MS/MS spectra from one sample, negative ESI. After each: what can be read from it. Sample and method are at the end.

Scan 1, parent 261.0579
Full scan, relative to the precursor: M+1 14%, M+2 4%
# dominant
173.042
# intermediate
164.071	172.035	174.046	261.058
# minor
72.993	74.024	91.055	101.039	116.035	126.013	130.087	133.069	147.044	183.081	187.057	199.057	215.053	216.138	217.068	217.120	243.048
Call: C14H13O3S-; most likely C14H14O3S as [M-H]-. No structure assigned. (p = 0.99). RT = 233 s CE 30.
Peak formulas, by exact mass: 173.042 C11H9S-; 261.058 C14H13O3S- precursor

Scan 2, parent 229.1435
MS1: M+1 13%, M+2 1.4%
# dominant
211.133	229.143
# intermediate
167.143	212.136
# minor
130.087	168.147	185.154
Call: Ion formula C12H21O4-; adduct and structure open. Class: Fatty Acyls. (p = 1.00). RT = 233 s CE 30.
Peak formulas, by exact mass: 167.143 C11H19O-; 211.133 C12H19O3-; 229.143 C12H21O4- precursor

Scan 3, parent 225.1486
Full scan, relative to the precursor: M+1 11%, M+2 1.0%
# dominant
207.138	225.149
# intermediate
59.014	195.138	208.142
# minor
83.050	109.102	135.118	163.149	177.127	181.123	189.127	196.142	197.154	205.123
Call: Ion formula C13H21O3-; adduct and structure open. Class: Fatty Acyls. (p = 1.00). RT = 233 s CE 30.
Peak formulas, by exact mass: 59.014 C2H3O2-; 163.149 C12H19-; 195.138 C12H19O2-; 197.154 C12H21O2-; 207.138 C13H19O2-; 225.149 C13H21O3- precursor

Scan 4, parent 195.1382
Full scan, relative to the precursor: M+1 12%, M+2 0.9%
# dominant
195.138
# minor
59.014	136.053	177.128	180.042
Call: C12H19O2-; most likely C12H20O2 as [M-H]-. No structure assigned. (p = 0.99). RT = 234 s CE 30.
Peak formulas, by exact mass: 59.014 C2H3O2-; 177.128 C12H17O-; 195.138 C12H19O2- precursor

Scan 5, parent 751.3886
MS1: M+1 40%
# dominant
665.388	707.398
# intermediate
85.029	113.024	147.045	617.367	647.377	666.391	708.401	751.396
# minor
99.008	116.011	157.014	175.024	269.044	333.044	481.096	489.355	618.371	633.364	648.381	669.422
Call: C39H59O14-; most likely C39H60O14 as [M-H]-. No structure assigned. Class: Prenol lipids. (p = 0.99). RT = 234 s CE 30.
Peak formulas, by exact mass: 85.029 C4H5O2-; 113.024 C5H5O3-; 147.045 C9H7O2-; 617.367 C35H53O9-; 647.377 C36H55O10-; 665.388 C36H57O11-; 707.398 C38H59O12-; 751.396 C39H59O14- precursor

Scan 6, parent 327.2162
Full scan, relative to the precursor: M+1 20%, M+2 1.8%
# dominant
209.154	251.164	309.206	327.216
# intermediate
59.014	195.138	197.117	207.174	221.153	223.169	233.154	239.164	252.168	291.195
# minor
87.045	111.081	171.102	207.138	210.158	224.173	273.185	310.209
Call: Ion formula C18H31O5-; adduct and structure open. Class: Fatty Acyls. (p = 1.00). RT = 234 s CE 30.
Peak formulas, by exact mass: 59.014 C2H3O2-; 195.138 C12H19O2-; 197.117 C11H17O3-; 207.174 C14H23O-; 209.154 C13H21O2-; 221.153 C14H21O2-; 223.169 C14H23O2-; 233.154 C15H21O2-; 239.164 C14H23O3-; 251.164 C15H23O3-; 291.195 C18H27O3-; 309.206 C18H29O4-; 327.216 C18H31O5- precursor

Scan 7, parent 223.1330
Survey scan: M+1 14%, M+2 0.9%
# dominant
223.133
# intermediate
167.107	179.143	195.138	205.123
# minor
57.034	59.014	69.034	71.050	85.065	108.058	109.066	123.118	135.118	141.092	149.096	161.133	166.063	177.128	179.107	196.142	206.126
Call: Ion formula C13H19O3-; adduct and structure open. Class: Fatty Acyls. (p = 1.00). RT = 234 s CE 30.
Peak formulas, by exact mass: 57.034 C3H5O-; 59.014 C2H3O2-; 69.034 C4H5O-; 71.050 C4H7O-; 161.133 C12H17-; 167.107 C10H15O2-; 177.128 C12H17O-; 179.107 C11H15O2-; 179.143 C12H19O-; 195.138 C12H19O2-; 205.123 C13H17O2-; 223.133 C13H19O3- precursor

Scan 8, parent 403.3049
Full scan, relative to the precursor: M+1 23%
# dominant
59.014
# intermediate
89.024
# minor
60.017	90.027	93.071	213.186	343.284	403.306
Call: Ion formula probably C22H43O6-. (p = 0.68). RT = 235 s CE 30.
Peak formulas, by exact mass: 59.014 C2H3O2-; 89.024 C3H5O3-; 403.306 C22H43O6- precursor

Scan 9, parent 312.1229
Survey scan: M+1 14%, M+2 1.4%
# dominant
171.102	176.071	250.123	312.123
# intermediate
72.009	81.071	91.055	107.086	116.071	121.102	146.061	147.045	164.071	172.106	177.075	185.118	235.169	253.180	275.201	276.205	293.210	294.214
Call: C18H18NO4-; most likely C18H19NO4 as [M-H]-. No structure assigned. Class: Carboxylic acids and derivatives. (p = 0.99). RT = 235 s CE 30.
Peak formulas, by exact mass: 72.009 C2H2NO2-; 81.071 C6H9-; 91.055 C7H7-; 107.086 C8H11-; 116.071 C5H10NO2-; 121.102 C9H13-; 146.061 C9H8NO-; 147.045 C9H7O2-; 164.071 C9H10NO2-; 176.071 C10H10NO2-; 250.123 C17H16NO-; 312.123 C18H18NO4- precursor
Ranked candidates for C18H19NO4 [M-H]-: O=C(NC(Cc1ccccc1)C(=O)O)C(O)Cc1ccccc1 (in silico): 0.18; O=C(O)C(Cc1ccccc1)NC1OC(=O)C2C3C=CC(C3)C12: 0.03; something else: 0.79

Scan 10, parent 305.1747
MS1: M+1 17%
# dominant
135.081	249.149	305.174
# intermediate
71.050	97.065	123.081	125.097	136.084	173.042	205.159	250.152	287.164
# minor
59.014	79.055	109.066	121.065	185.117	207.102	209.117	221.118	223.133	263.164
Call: Ion formula C18H25O4-; adduct and structure open. (p = 1.00). RT = 235 s CE 30.
Peak formulas, by exact mass: 71.050 C4H7O-; 97.065 C6H9O-; 123.081 C8H11O-; 125.097 C8H13O-; 135.081 C9H11O-; 205.159 C14H21O-; 223.133 C13H19O3-; 249.149 C15H21O3-; 287.164 C18H23O3-; 305.174 C18H25O4- precursor

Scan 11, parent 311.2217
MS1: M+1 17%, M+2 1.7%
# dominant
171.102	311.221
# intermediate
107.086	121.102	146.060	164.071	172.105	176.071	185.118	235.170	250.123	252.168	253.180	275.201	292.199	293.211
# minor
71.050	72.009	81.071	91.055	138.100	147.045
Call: Ion formula C18H31O4-; adduct and structure open. (p = 1.00). RT = 236 s CE 30.
Peak formulas, by exact mass: 71.050 C4H7O-; 81.071 C6H9-; 91.055 C7H7-; 107.086 C8H11-; 121.102 C9H13-; 147.045 C9H7O2-; 171.102 C9H15O3-; 185.118 C10H17O3-; 235.170 C15H23O2-; 253.180 C15H25O3-; 275.201 C18H27O2-; 293.211 C18H29O3-; 311.221 C18H31O4- precursor

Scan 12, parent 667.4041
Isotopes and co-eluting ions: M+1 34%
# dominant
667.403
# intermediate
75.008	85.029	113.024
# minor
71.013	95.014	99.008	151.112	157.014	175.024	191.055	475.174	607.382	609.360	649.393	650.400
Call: C36H59O11-; most likely C36H60O11 as [M-H]-. No structure assigned. (p = 0.94). RT = 236 s CE 30.
Peak formulas, by exact mass: 71.013 C3H3O2-; 75.008 C2H3O3-; 85.029 C4H5O2-; 95.014 C5H3O2-; 99.008 C4H3O3-; 113.024 C5H5O3-; 151.112 C10H15O-; 157.014 C6H5O5-; 175.024 C6H7O6-; 191.055 C7H11O6-; 607.382 C34H55O9-; 609.360 C33H53O10-; 649.393 C36H57O10-; 667.403 C36H59O11- precursor

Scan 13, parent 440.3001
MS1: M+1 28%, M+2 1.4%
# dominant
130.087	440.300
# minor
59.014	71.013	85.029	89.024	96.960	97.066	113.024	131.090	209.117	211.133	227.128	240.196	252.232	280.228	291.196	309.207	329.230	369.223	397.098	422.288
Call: C24H42NO6-; most likely C24H43NO6 as [M-H]-. No structure assigned. Class: Carboxylic acids and derivatives. (p = 0.98). RT = 236 s CE 30.
Peak formulas, by exact mass: 85.029 C4H5O2-; 130.087 C6H12NO2-; 440.300 C24H42NO6- precursor

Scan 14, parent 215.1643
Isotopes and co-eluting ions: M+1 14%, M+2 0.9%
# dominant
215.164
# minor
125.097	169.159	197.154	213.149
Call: Ion formula C12H23O3-; adduct and structure open. (p = 1.00). RT = 237 s CE 30.
Peak formulas, by exact mass: 125.097 C8H13O-; 169.159 C11H21O-; 197.154 C12H21O2-; 215.164 C12H23O3- precursor

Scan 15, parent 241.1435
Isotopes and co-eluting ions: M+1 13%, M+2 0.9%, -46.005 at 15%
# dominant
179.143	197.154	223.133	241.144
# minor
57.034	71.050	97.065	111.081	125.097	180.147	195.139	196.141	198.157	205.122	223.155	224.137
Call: Ion formula C13H21O4-; adduct and structure open. Class: Fatty Acyls. (p = 1.00). RT = 237 s CE 30.
Peak formulas, by exact mass: 179.143 C12H19O-; 197.154 C12H21O2-; 223.133 C13H19O3-; 241.144 C13H21O4- precursor

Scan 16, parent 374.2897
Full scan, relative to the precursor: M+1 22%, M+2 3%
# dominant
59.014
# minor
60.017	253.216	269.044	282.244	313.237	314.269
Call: Ion formula C20H40NO5-; adduct and structure open. (p = 0.98). RT = 238 s CE 30.
Peak formulas, by exact mass: 59.014 C2H3O2-

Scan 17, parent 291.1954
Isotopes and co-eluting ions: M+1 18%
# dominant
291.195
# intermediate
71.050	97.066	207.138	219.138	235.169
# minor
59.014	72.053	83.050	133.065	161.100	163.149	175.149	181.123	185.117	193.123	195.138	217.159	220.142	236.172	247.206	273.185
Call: Ion formula C18H27O3-; adduct and structure open. Class: Fatty Acyls. (p = 1.00). RT = 238 s CE 30.
Peak formulas, by exact mass: 59.014 C2H3O2-; 71.050 C4H7O-; 97.066 C6H9O-; 163.149 C12H19-; 181.123 C11H17O2-; 195.138 C12H19O2-; 207.138 C13H19O2-; 219.138 C14H19O2-; 235.169 C15H23O2-; 247.206 C17H27O-; 273.185 C18H25O2-; 291.195 C18H27O3- precursor

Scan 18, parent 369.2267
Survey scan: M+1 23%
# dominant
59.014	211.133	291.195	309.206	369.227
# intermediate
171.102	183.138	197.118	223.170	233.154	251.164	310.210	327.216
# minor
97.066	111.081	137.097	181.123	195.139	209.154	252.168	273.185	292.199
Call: Ion formula C20H33O6-; adduct and structure open. (p = 1.00). RT = 239 s CE 30.
Peak formulas, by exact mass: 59.014 C2H3O2-; 171.102 C9H15O3-; 183.138 C11H19O2-; 197.118 C11H17O3-; 211.133 C12H19O3-; 223.170 C14H23O2-; 233.154 C15H21O2-; 251.164 C15H23O3-; 291.195 C18H27O3-; 309.206 C18H29O4-; 327.216 C18H31O5-; 369.227 C20H33O6- precursor

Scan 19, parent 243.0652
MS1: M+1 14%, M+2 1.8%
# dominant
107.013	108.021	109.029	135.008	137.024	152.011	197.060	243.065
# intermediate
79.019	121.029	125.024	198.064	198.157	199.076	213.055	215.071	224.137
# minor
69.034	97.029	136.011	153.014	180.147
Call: Ion formula C14H11O4-; adduct and structure open. Class: Benzene and substituted derivatives. (p = 1.00). RT = 239 s CE 30.
Peak formulas, by exact mass: 69.034 C4H5O-; 79.019 C5H3O-; 108.021 C6H4O2-•; 109.029 C6H5O2-; 121.029 C7H5O2-; 125.024 C6H5O3-; 137.024 C7H5O3-; 152.011 C7H4O4-•; 197.060 C13H9O2-; 199.076 C13H11O2-; 213.055 C13H9O3-; 215.071 C13H11O3-; 243.065 C14H11O4- precursor

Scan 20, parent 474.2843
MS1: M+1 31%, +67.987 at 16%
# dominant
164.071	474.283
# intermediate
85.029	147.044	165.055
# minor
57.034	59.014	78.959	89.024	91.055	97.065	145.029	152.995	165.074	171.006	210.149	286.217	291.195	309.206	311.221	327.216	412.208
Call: C27H40NO6-; most likely C27H41NO6 as [M-H]-. No structure assigned. Class: Carboxylic acids and derivatives. (p = 0.95). RT = 240 s CE 30.
Peak formulas, by exact mass: 59.014 C2H3O2-; 85.029 C4H5O2-; 91.055 C7H7-; 145.029 C9H5O2-; 147.044 C9H7O2-; 164.071 C9H10NO2-; 165.055 C9H9O3-; 286.217 C19H28NO-; 291.195 C18H27O3-; 309.206 C18H29O4-; 474.283 C27H40NO6- precursor

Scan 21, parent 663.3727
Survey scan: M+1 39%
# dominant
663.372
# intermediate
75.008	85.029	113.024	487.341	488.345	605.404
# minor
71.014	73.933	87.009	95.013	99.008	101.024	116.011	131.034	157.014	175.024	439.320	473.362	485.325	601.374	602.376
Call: Ion formula C36H55O11-; adduct and structure open. (p = 1.00). RT = 240 s CE 30.
Peak formulas, by exact mass: 71.014 C3H3O2-; 75.008 C2H3O3-; 85.029 C4H5O2-; 87.009 C3H3O3-; 95.013 C5H3O2-; 99.008 C4H3O3-; 101.024 C4H5O3-; 113.024 C5H5O3-; 131.034 C5H7O4-; 157.014 C6H5O5-; 175.024 C6H7O6-; 439.320 C29H43O3-; 473.362 C30H49O4-; 485.325 C30H45O5-; 487.341 C30H47O5-; 601.374 C35H53O8-; 663.372 C36H55O11- precursor

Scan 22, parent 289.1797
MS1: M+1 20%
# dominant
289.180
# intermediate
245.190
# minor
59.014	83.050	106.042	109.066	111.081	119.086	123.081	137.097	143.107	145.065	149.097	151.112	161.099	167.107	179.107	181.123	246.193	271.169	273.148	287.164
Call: Ion formula C18H25O3-; adduct and structure open. (p = 1.00). RT = 240 s CE 30.
Peak formulas, by exact mass: 59.014 C2H3O2-; 83.050 C5H7O-; 106.042 C7H6O-•; 109.066 C7H9O-; 111.081 C7H11O-; 119.086 C9H11-; 123.081 C8H11O-; 137.097 C9H13O-; 143.107 C8H15O2-; 145.065 C10H9O-; 149.097 C10H13O-; 151.112 C10H15O-; 167.107 C10H15O2-; 179.107 C11H15O2-; 181.123 C11H17O2-; 245.190 C17H25O-; 271.169 C18H23O2-; 273.148 C17H21O3-; 289.180 C18H25O3- precursor

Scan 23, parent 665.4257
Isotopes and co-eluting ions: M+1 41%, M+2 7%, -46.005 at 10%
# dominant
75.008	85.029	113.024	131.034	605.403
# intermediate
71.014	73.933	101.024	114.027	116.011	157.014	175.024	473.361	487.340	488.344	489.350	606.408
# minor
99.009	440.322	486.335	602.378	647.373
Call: Ion formula C37H61O10-; adduct and structure open. (p = 0.93). RT = 241 s CE 30.
Peak formulas, by exact mass: 71.014 C3H3O2-; 75.008 C2H3O3-; 85.029 C4H5O2-; 101.024 C4H5O3-; 113.024 C5H5O3-; 131.034 C5H7O4-; 157.014 C6H5O5-; 175.024 C6H7O6-; 473.361 C30H49O4-; 487.340 C30H47O5-; 605.403 C35H57O8-

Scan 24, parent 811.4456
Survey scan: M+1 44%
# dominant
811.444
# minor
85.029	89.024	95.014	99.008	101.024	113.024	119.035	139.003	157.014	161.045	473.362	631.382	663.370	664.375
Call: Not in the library, but it fragments like Zingibroside R1 (CC1(C)CCC2(C(=O)O)CCC3(C)C(=CCC4C5(C)CCC(OC6OC(C(=O)O)C(O)C(O)C6OC6OC(CO)C(O)C(O)C6O)C(C)(C)C5CCC43C)C2C1) offset by +18.0106 = +H2O. (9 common, 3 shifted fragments) Ion formula C42H67O15-. Treat the relationship as a lead only. RT = 241 s CE 30.
Peak formulas, by exact mass: 85.029 C4H5O2-; 89.024 C3H5O3-; 95.014 C5H3O2-; 99.008 C4H3O3-; 101.024 C4H5O3-; 113.024 C5H5O3-; 119.035 C4H7O4-; 157.014 C6H5O5-; 161.045 C6H9O5-; 473.362 C30H49O4-; 631.382 C36H55O9-; 811.444 C42H67O15- precursor

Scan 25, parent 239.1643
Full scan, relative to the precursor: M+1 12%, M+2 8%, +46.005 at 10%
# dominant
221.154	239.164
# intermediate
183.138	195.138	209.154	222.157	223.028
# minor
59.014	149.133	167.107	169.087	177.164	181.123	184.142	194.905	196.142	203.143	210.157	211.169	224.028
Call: Ion formula C14H23O3-; adduct and structure open. (p = 1.00). RT = 242 s CE 30.
Peak formulas, by exact mass: 59.014 C2H3O2-; 167.107 C10H15O2-; 183.138 C11H19O2-; 195.138 C12H19O2-; 209.154 C13H21O2-; 221.154 C14H21O2-; 239.164 C14H23O3- precursor

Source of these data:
Organism or sample type: Medicago sativa (alfalfa silage)
MS platform: Thermo Orbitrap Exploris 120
Preparation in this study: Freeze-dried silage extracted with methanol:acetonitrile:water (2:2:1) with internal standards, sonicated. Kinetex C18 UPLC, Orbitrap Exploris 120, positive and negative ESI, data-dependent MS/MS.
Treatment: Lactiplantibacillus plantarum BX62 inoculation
Material: alfalfa silage
Method: negative mode
This injection: chromatography: Reversed phase; Phenomenex Kinetex HILIC (50 x 2.1 mm, 2.6 μm); sample source: BX62 Silage
Data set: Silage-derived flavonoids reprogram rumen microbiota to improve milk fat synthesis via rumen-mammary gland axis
